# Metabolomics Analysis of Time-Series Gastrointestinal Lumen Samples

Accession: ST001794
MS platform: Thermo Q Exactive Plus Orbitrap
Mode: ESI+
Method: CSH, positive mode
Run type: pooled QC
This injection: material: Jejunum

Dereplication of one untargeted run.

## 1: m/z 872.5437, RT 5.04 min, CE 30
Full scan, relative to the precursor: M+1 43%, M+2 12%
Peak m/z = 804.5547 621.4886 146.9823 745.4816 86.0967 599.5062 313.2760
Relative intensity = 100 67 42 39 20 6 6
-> No confident match or formula.

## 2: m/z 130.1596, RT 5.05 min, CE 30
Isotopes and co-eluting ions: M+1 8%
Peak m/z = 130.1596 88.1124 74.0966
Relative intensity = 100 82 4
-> Ion formula C8H20N+; adduct and structure open. Likely class: Organonitrogen compounds.
Annotated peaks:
- 74.0966 C4H12N+ (C4H8 lost)
- 88.1124 C5H14N+ (C3H6 lost)
- 130.1596 precursor

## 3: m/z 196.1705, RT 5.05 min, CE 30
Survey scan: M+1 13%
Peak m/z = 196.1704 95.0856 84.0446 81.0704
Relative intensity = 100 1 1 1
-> Ion formula C12H22NO+; adduct and structure open.
Annotated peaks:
- 81.0704 C6H9+
- 84.0446 C4H6NO+
- 95.0856 C7H11+
- 196.1704 precursor

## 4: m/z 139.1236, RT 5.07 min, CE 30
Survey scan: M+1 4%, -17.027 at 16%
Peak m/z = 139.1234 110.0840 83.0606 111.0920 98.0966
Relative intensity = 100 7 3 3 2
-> Ion formula C8H15N2+; adduct and structure open.
Annotated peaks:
- 83.0606 C4H7N2+ (C4H8 lost)
- 98.0966 C6H12N+ (C2H3N lost)
- 111.0920 C6H11N2+ (C2H4 lost)
- 139.1234 precursor

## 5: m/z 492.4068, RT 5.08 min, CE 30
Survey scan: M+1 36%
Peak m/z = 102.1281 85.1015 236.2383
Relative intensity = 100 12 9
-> Best ion formula, uncertain: C30H54NO4+.
Annotated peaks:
- 85.1015 C6H13+
- 236.2383 C16H30N+

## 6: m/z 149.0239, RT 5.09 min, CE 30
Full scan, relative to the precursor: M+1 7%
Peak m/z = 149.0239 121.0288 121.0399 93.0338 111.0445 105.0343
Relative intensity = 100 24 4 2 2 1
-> Ion formula C8H5O3+; adduct and structure open. May be an in-source fragment.
Annotated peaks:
- 93.0338 C6H5O+ (C2O2 lost)
- 105.0343 C7H5O+ (CO2 lost)
- 121.0288 C7H5O2+ (CO lost)
- 149.0239 precursor

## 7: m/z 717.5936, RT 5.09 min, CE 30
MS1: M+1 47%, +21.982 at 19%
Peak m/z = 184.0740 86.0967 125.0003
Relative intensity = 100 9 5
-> SM 35:1;O2, C40H81N2O6P, [M+H]+; sphingomyelin by its class-specific fragments.
Annotated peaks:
- 86.0967 C5H12N+
- 125.0003 C2H6O4P+
- 184.0740 C5H15NO4P+

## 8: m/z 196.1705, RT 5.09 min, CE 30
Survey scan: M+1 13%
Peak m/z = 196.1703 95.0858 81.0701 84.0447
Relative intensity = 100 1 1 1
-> Ion formula C12H22NO+; adduct and structure open.
Annotated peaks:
- 81.0701 C6H9+
- 84.0447 C4H6NO+
- 95.0858 C7H11+
- 196.1703 precursor

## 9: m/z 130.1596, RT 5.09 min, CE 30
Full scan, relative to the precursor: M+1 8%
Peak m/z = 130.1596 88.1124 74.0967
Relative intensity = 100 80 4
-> Ion formula C8H20N+; adduct and structure open. Likely class: Organonitrogen compounds.
Annotated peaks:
- 74.0967 C4H12N+ (C4H8 lost)
- 88.1124 C5H14N+ (C3H6 lost)
- 130.1596 precursor

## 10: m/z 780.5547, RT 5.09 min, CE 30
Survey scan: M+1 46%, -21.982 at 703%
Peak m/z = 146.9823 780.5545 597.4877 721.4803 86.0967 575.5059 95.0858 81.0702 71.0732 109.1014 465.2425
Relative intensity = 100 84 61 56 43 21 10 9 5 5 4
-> Ion formula C42H80NNaO8P+; adduct and structure open.
Annotated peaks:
- 81.0702 C6H9+
- 86.0967 C5H12N+
- 95.0858 C7H11+
- 109.1014 C8H13+
- 146.9823 C2H5NaO4P+
- 575.5059 C37H67O4+
- 721.4803 C39H71NaO8P+ (C3H9N lost)
- 780.5545 precursor

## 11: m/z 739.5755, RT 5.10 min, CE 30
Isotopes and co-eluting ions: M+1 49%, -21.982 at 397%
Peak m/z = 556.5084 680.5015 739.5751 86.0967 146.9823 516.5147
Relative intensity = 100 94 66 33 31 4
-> Ion C40H81N2NaO6P+, likely [M+Na]+ of C40H81N2O6P; structure open. Likely class: Sphingolipids.
Annotated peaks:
- 86.0967 C5H12N+
- 146.9823 C2H5NaO4P+
- 556.5084 C35H67NNaO2+
- 680.5015 C37H72NNaO6P+ (C3H9N lost)
- 739.5751 precursor

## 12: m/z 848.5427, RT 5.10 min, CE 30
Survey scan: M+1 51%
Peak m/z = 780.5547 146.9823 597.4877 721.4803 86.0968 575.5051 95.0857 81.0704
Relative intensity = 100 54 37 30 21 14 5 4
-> Unassigned.

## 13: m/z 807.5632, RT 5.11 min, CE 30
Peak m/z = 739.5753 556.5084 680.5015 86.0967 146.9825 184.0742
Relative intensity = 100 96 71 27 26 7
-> Unknown.

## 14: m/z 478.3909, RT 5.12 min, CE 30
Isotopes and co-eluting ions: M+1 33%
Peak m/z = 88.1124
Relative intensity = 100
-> Ion formula C29H52NO4+; adduct and structure open. Likely class: Steroids and steroid derivatives.
Annotated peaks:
- 88.1124 C5H14N+

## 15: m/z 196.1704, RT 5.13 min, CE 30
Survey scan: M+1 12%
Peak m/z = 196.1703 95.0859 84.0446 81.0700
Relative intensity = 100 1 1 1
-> Ion formula C12H22NO+; adduct and structure open.
Annotated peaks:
- 81.0700 C6H9+
- 84.0446 C4H6NO+
- 95.0859 C7H11+
- 196.1703 precursor

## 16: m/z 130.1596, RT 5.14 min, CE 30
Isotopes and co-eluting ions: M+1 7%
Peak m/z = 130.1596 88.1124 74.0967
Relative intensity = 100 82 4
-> Ion formula C8H20N+; adduct and structure open. Likely class: Organonitrogen compounds.
Annotated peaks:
- 74.0967 C4H12N+ (C4H8 lost)
- 88.1124 C5H14N+ (C3H6 lost)
- 130.1596 precursor

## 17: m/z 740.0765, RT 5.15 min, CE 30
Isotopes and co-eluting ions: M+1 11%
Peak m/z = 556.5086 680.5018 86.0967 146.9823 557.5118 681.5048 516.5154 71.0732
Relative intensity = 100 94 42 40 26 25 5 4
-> Not annotated.

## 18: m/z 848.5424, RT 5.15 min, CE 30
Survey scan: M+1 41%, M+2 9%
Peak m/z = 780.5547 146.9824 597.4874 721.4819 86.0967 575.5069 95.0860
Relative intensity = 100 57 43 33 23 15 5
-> Not annotated.

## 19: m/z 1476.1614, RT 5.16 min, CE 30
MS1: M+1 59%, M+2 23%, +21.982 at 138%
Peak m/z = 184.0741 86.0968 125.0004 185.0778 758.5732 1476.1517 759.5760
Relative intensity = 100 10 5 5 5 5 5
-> Not annotated.

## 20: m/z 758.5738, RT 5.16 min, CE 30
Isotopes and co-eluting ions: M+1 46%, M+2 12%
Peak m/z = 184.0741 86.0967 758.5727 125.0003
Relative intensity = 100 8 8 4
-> [M+H]+ of PC 34:2, C42H80NO8P.
Annotated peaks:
- 86.0967 C5H12N+
- 125.0003 C2H6O4P+
- 184.0741 C5H15NO4P+
- 758.5727 precursor

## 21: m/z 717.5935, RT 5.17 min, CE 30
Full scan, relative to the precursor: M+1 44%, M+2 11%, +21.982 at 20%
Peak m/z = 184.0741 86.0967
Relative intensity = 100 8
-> Level 3: SM 35:1;O2 | C40H81N2O6P | [M+H]+.
Annotated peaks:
- 86.0967 C5H12N+
- 184.0741 C5H15NO4P+

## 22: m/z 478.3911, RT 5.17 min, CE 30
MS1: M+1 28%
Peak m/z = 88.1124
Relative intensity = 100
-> Ion formula C29H52NO4+; adduct and structure open.
Annotated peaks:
- 88.1124 C5H14N+

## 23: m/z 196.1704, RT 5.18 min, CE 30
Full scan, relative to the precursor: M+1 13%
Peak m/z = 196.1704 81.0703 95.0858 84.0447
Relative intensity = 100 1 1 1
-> Ion formula C12H22NO+; adduct and structure open.
Annotated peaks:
- 81.0703 C6H9+
- 84.0447 C4H6NO+
- 95.0858 C7H11+
- 196.1704 precursor

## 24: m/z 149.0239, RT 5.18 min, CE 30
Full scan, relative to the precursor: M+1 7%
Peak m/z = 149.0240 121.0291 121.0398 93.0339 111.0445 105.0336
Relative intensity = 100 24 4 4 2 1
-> Ion formula C8H5O3+; adduct and structure open. May be an in-source fragment.
Annotated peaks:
- 93.0339 C6H5O+ (C2O2 lost)
- 105.0336 C7H5O+ (CO2 lost)
- 121.0291 C7H5O2+ (CO lost)
- 149.0240 precursor

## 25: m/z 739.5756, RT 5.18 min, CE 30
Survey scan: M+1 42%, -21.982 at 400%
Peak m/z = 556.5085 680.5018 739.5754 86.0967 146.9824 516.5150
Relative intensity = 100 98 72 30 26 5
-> Ion C40H81N2NaO6P+, likely [M+Na]+ of C40H81N2O6P; structure open. Likely class: Sphingolipids.
Annotated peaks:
- 86.0967 C5H12N+
- 146.9824 C2H5NaO4P+
- 516.5150 C35H66NO+
- 556.5085 C35H67NNaO2+
- 680.5018 C37H72NNaO6P+ (C3H9N lost)
- 739.5754 precursor

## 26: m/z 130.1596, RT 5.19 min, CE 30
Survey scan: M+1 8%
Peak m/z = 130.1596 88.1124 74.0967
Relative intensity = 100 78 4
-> Ion formula C8H20N+; adduct and structure open. Likely class: Organonitrogen compounds.
Annotated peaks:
- 74.0967 C4H12N+ (C4H8 lost)
- 88.1124 C5H14N+ (C3H6 lost)
- 130.1596 precursor

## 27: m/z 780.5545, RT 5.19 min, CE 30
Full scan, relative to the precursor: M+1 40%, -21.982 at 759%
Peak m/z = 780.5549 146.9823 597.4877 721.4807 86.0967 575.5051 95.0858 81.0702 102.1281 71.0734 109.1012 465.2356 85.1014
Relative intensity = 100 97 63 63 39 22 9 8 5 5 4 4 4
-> Ion formula C42H80NNaO8P+; adduct and structure open. Likely class: Glycerophospholipids.
Annotated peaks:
- 81.0702 C6H9+
- 85.1014 C6H13+
- 86.0967 C5H12N+
- 95.0858 C7H11+
- 102.1281 C6H16N+
- 109.1012 C8H13+
- 146.9823 C2H5NaO4P+
- 575.5051 C37H67O4+
- 721.4807 C39H71NaO8P+ (C3H9N lost)
- 780.5549 precursor

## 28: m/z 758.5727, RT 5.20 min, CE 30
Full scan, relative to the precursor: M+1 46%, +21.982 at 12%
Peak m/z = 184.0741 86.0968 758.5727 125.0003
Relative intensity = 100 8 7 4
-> [M+H]+ of PC 34:2, C42H80NO8P.
Annotated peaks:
- 86.0968 C5H12N+
- 125.0003 C2H6O4P+
- 184.0741 C5H15NO4P+
- 758.5727 precursor

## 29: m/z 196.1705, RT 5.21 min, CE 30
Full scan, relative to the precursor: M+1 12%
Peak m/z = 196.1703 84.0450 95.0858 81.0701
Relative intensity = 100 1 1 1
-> Ion formula C12H22NO+; adduct and structure open.
Annotated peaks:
- 81.0701 C6H9+
- 84.0450 C4H6NO+
- 95.0858 C7H11+
- 196.1703 precursor
